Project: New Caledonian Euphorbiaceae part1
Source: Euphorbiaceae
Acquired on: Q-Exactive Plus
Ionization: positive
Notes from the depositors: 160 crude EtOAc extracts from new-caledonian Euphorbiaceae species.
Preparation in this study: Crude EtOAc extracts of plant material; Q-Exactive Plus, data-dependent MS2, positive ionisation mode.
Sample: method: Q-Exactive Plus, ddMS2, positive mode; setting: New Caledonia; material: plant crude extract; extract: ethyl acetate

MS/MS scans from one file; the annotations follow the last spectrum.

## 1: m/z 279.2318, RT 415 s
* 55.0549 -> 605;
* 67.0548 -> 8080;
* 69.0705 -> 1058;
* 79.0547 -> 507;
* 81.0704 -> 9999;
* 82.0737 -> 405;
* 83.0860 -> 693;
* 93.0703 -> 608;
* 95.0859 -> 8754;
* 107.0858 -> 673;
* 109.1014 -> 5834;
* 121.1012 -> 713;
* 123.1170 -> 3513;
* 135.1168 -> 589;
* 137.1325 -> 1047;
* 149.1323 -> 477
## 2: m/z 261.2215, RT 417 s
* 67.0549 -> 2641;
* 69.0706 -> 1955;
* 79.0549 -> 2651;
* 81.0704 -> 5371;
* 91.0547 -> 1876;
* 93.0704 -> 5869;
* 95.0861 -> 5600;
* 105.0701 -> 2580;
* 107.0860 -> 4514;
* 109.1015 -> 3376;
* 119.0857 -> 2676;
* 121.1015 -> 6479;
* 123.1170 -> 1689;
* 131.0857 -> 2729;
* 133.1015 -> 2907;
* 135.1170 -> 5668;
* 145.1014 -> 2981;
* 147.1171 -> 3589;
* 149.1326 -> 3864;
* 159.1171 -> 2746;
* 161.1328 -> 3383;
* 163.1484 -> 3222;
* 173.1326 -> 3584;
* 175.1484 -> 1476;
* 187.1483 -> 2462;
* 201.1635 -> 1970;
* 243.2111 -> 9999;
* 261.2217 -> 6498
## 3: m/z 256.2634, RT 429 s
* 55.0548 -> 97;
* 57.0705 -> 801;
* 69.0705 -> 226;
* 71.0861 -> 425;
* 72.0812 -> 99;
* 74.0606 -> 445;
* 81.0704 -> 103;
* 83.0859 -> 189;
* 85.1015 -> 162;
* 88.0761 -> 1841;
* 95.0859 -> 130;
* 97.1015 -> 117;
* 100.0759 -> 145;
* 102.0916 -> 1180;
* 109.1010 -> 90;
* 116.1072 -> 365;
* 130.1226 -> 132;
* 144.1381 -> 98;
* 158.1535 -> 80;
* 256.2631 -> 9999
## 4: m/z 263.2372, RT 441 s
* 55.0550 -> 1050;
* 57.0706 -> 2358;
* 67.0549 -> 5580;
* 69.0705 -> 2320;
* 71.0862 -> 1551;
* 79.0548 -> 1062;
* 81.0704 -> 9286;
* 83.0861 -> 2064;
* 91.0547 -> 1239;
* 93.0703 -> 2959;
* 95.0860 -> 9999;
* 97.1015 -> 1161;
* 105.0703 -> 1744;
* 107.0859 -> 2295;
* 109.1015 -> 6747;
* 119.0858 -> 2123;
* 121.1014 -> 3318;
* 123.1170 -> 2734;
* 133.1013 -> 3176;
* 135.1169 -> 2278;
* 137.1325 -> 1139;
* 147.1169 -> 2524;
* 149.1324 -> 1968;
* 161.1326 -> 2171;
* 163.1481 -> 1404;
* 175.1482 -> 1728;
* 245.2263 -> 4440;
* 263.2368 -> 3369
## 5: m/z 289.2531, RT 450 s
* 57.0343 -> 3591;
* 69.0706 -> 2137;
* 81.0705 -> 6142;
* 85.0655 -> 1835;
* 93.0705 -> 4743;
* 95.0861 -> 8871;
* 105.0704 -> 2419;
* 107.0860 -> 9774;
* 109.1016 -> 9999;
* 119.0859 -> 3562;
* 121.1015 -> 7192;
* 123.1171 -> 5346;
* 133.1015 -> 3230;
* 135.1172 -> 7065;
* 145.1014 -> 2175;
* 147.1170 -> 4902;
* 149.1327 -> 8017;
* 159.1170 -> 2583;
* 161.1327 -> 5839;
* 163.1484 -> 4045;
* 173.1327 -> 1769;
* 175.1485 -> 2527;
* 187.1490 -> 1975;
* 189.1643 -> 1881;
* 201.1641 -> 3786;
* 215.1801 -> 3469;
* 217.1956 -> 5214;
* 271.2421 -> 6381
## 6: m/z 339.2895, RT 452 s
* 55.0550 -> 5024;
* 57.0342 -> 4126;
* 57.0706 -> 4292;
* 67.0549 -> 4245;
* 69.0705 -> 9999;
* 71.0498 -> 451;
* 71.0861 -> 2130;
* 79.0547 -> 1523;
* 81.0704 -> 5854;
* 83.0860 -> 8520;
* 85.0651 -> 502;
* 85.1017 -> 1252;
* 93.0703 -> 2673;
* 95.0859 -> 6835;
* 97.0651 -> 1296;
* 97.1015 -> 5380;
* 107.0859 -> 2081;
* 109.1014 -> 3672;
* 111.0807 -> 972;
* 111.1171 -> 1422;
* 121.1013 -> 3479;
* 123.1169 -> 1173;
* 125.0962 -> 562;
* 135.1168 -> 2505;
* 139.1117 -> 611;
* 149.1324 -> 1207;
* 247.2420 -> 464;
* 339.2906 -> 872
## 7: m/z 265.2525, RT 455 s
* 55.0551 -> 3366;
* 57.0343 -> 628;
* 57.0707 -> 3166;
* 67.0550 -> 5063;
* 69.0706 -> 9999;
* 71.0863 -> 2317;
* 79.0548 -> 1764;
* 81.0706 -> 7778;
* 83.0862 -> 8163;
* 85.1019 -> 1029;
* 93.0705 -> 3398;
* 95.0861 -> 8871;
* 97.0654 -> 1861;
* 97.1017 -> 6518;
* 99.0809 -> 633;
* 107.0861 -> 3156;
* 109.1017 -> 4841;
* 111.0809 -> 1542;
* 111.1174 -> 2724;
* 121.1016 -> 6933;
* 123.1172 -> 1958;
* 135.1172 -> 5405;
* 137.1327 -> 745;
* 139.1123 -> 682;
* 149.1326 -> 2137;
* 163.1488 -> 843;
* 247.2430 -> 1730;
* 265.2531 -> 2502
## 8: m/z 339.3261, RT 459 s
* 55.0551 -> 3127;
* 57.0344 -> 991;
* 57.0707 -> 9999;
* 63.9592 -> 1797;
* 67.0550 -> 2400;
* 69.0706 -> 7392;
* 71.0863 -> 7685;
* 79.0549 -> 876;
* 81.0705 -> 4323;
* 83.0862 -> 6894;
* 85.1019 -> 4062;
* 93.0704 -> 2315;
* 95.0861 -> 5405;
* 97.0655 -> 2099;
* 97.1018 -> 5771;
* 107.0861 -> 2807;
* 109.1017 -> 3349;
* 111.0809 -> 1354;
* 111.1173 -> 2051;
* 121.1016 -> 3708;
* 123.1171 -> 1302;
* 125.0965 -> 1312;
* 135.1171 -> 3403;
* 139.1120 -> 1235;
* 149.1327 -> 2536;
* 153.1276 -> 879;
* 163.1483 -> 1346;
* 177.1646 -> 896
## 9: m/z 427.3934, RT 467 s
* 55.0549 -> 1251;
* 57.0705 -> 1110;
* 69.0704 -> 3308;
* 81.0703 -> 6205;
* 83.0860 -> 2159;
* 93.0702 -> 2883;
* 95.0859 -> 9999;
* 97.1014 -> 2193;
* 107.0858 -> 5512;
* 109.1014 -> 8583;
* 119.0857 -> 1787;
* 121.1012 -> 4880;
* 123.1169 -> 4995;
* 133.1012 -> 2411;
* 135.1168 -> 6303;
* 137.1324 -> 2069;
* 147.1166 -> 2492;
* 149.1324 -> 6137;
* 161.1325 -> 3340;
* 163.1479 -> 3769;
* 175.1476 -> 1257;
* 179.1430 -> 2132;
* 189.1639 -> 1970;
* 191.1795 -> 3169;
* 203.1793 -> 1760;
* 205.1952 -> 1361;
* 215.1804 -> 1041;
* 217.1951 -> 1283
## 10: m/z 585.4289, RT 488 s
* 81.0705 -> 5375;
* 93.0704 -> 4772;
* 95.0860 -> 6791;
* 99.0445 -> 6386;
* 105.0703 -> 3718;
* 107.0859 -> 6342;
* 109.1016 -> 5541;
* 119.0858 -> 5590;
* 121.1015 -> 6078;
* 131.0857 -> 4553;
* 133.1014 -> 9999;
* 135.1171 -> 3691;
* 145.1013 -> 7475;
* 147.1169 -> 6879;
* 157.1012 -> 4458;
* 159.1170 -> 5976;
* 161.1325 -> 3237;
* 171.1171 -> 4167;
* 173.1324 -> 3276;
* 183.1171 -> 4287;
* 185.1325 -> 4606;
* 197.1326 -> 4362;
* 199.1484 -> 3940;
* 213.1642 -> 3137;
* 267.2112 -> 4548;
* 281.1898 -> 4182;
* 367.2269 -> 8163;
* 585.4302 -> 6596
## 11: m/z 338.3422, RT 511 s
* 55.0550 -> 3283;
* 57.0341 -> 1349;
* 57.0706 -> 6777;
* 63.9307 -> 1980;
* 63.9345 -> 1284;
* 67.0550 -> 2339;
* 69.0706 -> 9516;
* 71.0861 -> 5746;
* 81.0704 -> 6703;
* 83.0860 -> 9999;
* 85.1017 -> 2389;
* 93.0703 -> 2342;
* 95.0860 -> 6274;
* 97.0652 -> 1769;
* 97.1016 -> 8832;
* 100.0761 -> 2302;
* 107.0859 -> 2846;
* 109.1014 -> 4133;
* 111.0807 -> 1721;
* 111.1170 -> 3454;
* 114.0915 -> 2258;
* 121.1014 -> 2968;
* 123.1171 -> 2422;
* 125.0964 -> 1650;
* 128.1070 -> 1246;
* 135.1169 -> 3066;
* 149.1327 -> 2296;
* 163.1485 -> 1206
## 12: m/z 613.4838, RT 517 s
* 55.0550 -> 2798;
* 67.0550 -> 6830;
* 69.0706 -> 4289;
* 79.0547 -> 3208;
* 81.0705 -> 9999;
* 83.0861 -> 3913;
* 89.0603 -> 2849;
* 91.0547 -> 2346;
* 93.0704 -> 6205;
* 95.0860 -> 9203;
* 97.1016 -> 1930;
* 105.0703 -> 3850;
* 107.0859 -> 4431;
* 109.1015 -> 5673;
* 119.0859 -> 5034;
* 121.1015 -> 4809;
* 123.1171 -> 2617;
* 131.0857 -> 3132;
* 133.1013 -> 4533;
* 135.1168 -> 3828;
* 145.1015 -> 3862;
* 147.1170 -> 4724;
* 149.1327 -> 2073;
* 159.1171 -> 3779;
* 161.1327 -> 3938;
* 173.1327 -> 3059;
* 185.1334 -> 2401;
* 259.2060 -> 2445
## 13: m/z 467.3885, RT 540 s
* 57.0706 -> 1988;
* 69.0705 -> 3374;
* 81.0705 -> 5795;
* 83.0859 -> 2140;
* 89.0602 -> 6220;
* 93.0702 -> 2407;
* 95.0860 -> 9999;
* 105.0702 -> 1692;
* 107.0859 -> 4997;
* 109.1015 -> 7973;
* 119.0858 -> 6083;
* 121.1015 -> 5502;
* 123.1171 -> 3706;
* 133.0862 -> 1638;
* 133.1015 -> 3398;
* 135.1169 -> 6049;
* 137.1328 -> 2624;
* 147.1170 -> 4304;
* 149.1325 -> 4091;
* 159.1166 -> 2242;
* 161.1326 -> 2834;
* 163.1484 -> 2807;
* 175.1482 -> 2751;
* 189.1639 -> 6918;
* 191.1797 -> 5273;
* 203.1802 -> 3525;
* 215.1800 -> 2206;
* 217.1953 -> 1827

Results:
1 (279.2318): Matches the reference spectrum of FA 18:3: C18H30O2, ion [M+H]+. Double-bond position and branching are not determined. Compound class: fatty acid.
Annotated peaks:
  149.1323 = C11H17+
  137.1325 = C10H17+
  123.1170 = C9H15+
  109.1014 = C8H13+
  107.0858 = C8H11+
  95.0859 = C7H11+
  93.0703 = C7H9+
  83.0860 = C6H11+
  81.0704 = C6H9+
  79.0547 = C6H7+
  69.0705 = C5H9+
  67.0548 = C5H7+
  55.0549 = C4H7+
2 (261.2215): Lipid FA 18:3 (C18H30O2, [M+H-H2O]+), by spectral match.
Annotated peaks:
  261.2217 = precursor
  243.2111 = C18H27+
  201.1635 = C15H21+
  187.1483 = C14H19+
  175.1484 = C13H19+
  173.1326 = C13H17+
  163.1484 = C12H19+
  161.1328 = C12H17+
  149.1326 = C11H17+
  131.0857 = C10H11+
  123.1170 = C9H15+
  119.0857 = C9H11+
  109.1015 = C8H13+
  107.0860 = C8H11+
  105.0701 = C8H9+
  95.0861 = C7H11+
  93.0704 = C7H9+
  91.0547 = C7H7+
  81.0704 = C6H9+
  79.0549 = C6H7+
  69.0706 = C5H9+
  67.0549 = C5H7+
3 (256.2634): [M+H]+ of Palmitamide (C16H33NO); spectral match. CCCCCCCCCCCCCCCC(N)=O The spectrum does not place double bonds or branches. Class: Lipids and lipid-like molecules > Fatty Acyls.
Annotated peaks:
  256.2631 = precursor
  158.1535 = C9H20NO+
  144.1381 = C8H18NO+
  130.1226 = C7H16NO+
  116.1072 = C6H14NO+
  109.1010 = C8H13+
  102.0916 = C5H12NO+
  100.0759 = C5H10NO+
  97.1015 = C7H13+
  95.0859 = C7H11+
  88.0761 = C4H10NO+
  85.1015 = C6H13+
  83.0859 = C6H11+
  81.0704 = C6H9+
  74.0606 = C3H8NO+
  71.0861 = C5H11+
  69.0705 = C5H9+
  57.0705 = C4H9+
  55.0548 = C4H7+
4 (263.2372): Neutral formula C18H30O ([M+H]+); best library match 2,4,6-Tri-tert-butylphenol, SMILES CC(C)(C)c1cc(C(C)(C)C)c(O)c(C(C)(C)C)c1.
Annotated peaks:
  263.2368 = precursor
  245.2263 = C18H29+
  175.1482 = C13H19+
  163.1481 = C12H19+
  161.1326 = C12H17+
  149.1324 = C11H17+
  123.1170 = C9H15+
  119.0858 = C9H11+
  109.1015 = C8H13+
  107.0859 = C8H11+
  105.0703 = C8H9+
  95.0860 = C7H11+
  93.0703 = C7H9+
  91.0547 = C7H7+
  83.0861 = C6H11+
  81.0704 = C6H9+
  79.0548 = C6H7+
  69.0705 = C5H9+
  67.0549 = C5H7+
  57.0706 = C4H9+
  55.0550 = C4H7+
5 (289.2531): C20H34O2, seen as [M+H-H2O]+: FA 20:3. Double-bond position and branching are not determined.
Annotated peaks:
  271.2421 = C20H31+
  215.1801 = C16H23+
  201.1641 = C15H21+
  189.1643 = C14H21+
  187.1490 = C14H19+
  175.1485 = C13H19+
  173.1327 = C13H17+
  163.1484 = C12H19+
  161.1327 = C12H17+
  149.1327 = C11H17+
  123.1171 = C9H15+
  119.0859 = C9H11+
  109.1016 = C8H13+
  107.0860 = C8H11+
  105.0704 = C8H9+
  95.0861 = C7H11+
  93.0705 = C7H9+
  85.0655 = C5H9O+
  81.0705 = C6H9+
  69.0706 = C5H9+
6 (339.2895): Lipid MG 18:1 (C21H40O4, [M+H-H2O]+), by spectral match. The chain is known only by its carbons and double bonds. (monoacylglycerol).
Annotated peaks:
  339.2906 = precursor
  247.2420 = C18H31+
  149.1324 = C11H17+
  139.1117 = C9H15O+
  125.0962 = C8H13O+
  123.1169 = C9H15+
  111.1171 = C8H15+
  111.0807 = C7H11O+
  109.1014 = C8H13+
  107.0859 = C8H11+
  97.1015 = C7H13+
  97.0651 = C6H9O+
  95.0859 = C7H11+
  93.0703 = C7H9+
  85.1017 = C6H13+
  85.0651 = C5H9O+
  83.0860 = C6H11+
  81.0704 = C6H9+
  79.0547 = C6H7+
  71.0861 = C5H11+
  71.0498 = C4H7O+
  69.0705 = C5H9+
  67.0549 = C5H7+
  57.0706 = C4H9+
  57.0342 = C3H5O+
  55.0550 = C4H7+
7 (265.2525): [M+H-H2O]+ of FA 18:1, C18H34O2; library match, given at the level the spectrum supports. The chain is known only by its carbons and double bonds. Belongs to fatty acid.
Annotated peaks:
  265.2531 = precursor
  247.2430 = C18H31+
  163.1488 = C12H19+
  149.1326 = C11H17+
  139.1123 = C9H15O+
  137.1327 = C10H17+
  123.1172 = C9H15+
  111.1174 = C8H15+
  111.0809 = C7H11O+
  109.1017 = C8H13+
  107.0861 = C8H11+
  99.0809 = C6H11O+
  97.1017 = C7H13+
  97.0654 = C6H9O+
  95.0861 = C7H11+
  93.0705 = C7H9+
  85.1019 = C6H13+
  83.0862 = C6H11+
  81.0706 = C6H9+
  79.0548 = C6H7+
  71.0863 = C5H11+
  69.0706 = C5H9+
  67.0550 = C5H7+
  57.0707 = C4H9+
  57.0343 = C3H5O+
  55.0551 = C4H7+
8 (339.3261): [M+H]+ of FA 22:1, C22H42O2; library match, given at the level the spectrum supports.
Annotated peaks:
  163.1483 = C12H19+
  149.1327 = C11H17+
  139.1120 = C9H15O+
  125.0965 = C8H13O+
  123.1171 = C9H15+
  111.1173 = C8H15+
  111.0809 = C7H11O+
  109.1017 = C8H13+
  107.0861 = C8H11+
  97.1018 = C7H13+
  97.0655 = C6H9O+
  95.0861 = C7H11+
  93.0704 = C7H9+
  85.1019 = C6H13+
  83.0862 = C6H11+
  81.0705 = C6H9+
  79.0549 = C6H7+
  71.0863 = C5H11+
  69.0706 = C5H9+
  67.0550 = C5H7+
  57.0707 = C4H9+
  57.0344 = C3H5O+
  55.0551 = C4H7+
9 (427.3934): Formula C30H50O, ion [M+H]+. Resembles lanosterol (CC(C)=CCCC(C)C1CCC2(C)C3=C(CCC12C)C1(C)CCC(O)C(C)(C)C1CC3) but not peak for peak; possibly an isomer. (Lipids and lipid-like molecules > Prenol lipids).
Annotated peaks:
  217.1951 = C16H25+
  203.1793 = C15H23+
  191.1795 = C14H23+
  161.1325 = C12H17+
  149.1324 = C11H17+
  137.1324 = C10H17+
  123.1169 = C9H15+
  109.1014 = C8H13+
  107.0858 = C8H11+
  95.0859 = C7H11+
  93.0702 = C7H9+
  81.0703 = C6H9+
  69.0704 = C5H9+
10 (585.4289): Level 3: C40H56O3 | [M+H]+ | Antheraxanthin or isomer | CC(C=CC=C(C)C=CC1=C(C)CC(O)CC1(C)C)=CC=CC=C(C)C=CC=C(C)C=CC12OC1(C)CC(O)CC2(C)C. (Lipids and lipid-like molecules / Prenol lipids).
Annotated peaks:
  585.4302 = precursor
  199.1484 = C15H19+
  197.1326 = C15H17+
  185.1325 = C14H17+
  183.1171 = C14H15+
  173.1324 = C13H17+
  171.1171 = C13H15+
  161.1325 = C12H17+
  157.1012 = C12H13+
  131.0857 = C10H11+
  119.0858 = C9H11+
  109.1016 = C8H13+
  107.0859 = C8H11+
  105.0703 = C8H9+
  95.0860 = C7H11+
  93.0704 = C7H9+
11 (338.3422): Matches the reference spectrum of FA 22:1 amide: C22H43NO, ion [M+H]+.
Annotated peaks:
  163.1485 = C12H19+
  149.1327 = C11H17+
  128.1070 = C7H14NO+
  125.0964 = C8H13O+
  123.1171 = C9H15+
  114.0915 = C6H12NO+
  111.1170 = C8H15+
  111.0807 = C7H11O+
  109.1014 = C8H13+
  107.0859 = C8H11+
  100.0761 = C5H10NO+
  97.1016 = C7H13+
  97.0652 = C6H9O+
  95.0860 = C7H11+
  93.0703 = C7H9+
  85.1017 = C6H13+
  83.0860 = C6H11+
  81.0704 = C6H9+
  71.0861 = C5H11+
  69.0706 = C5H9+
  67.0550 = C5H7+
  57.0706 = C4H9+
  57.0341 = C3H5O+
  55.0550 = C4H7+
12 (613.4838): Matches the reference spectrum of DG 36:6: C39H64O5, ion [M+H]+.
Annotated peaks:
  259.2060 = C18H27O+
  185.1334 = C14H17+
  173.1327 = C13H17+
  161.1327 = C12H17+
  149.1327 = C11H17+
  131.0857 = C10H11+
  123.1171 = C9H15+
  119.0859 = C9H11+
  109.1015 = C8H13+
  107.0859 = C8H11+
  105.0703 = C8H9+
  97.1016 = C7H13+
  95.0860 = C7H11+
  93.0704 = C7H9+
  91.0547 = C7H7+
  83.0861 = C6H11+
  81.0705 = C6H9+
  79.0547 = C6H7+
  69.0706 = C5H9+
  67.0550 = C5H7+
  55.0550 = C4H7+
13 (467.3885): Putatively 4,5,9,9,13,20,20-heptamethyl-24-oxahexacyclo[17.3.2.0<1,18>.0<4,17>.0<5,14>.0< 8,13>]tetracos-10-yl acetate (C32H52O3, [M+H-H2O]+): C1CC23CCC4(C)C(CCC5C6(C)CCC(OC(C)=O)C(C)(C)C6CCC54C)C2C(OC3)C1(C)C. (Lipids and lipid-like molecules > Prenol lipids).
Annotated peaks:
  217.1953 = C16H25+
  215.1800 = C16H23+
  203.1802 = C15H23+
  191.1797 = C14H23+
  189.1639 = C14H21+
  175.1482 = C13H19+
  163.1484 = C12H19+
  161.1326 = C12H17+
  149.1325 = C11H17+
  137.1328 = C10H17+
  123.1171 = C9H15+
  119.0858 = C9H11+
  109.1015 = C8H13+
  107.0859 = C8H11+
  105.0702 = C8H9+
  95.0860 = C7H11+
  93.0702 = C7H9+
  83.0859 = C6H11+
  81.0705 = C6H9+
  69.0705 = C5H9+
  57.0706 = C4H9+
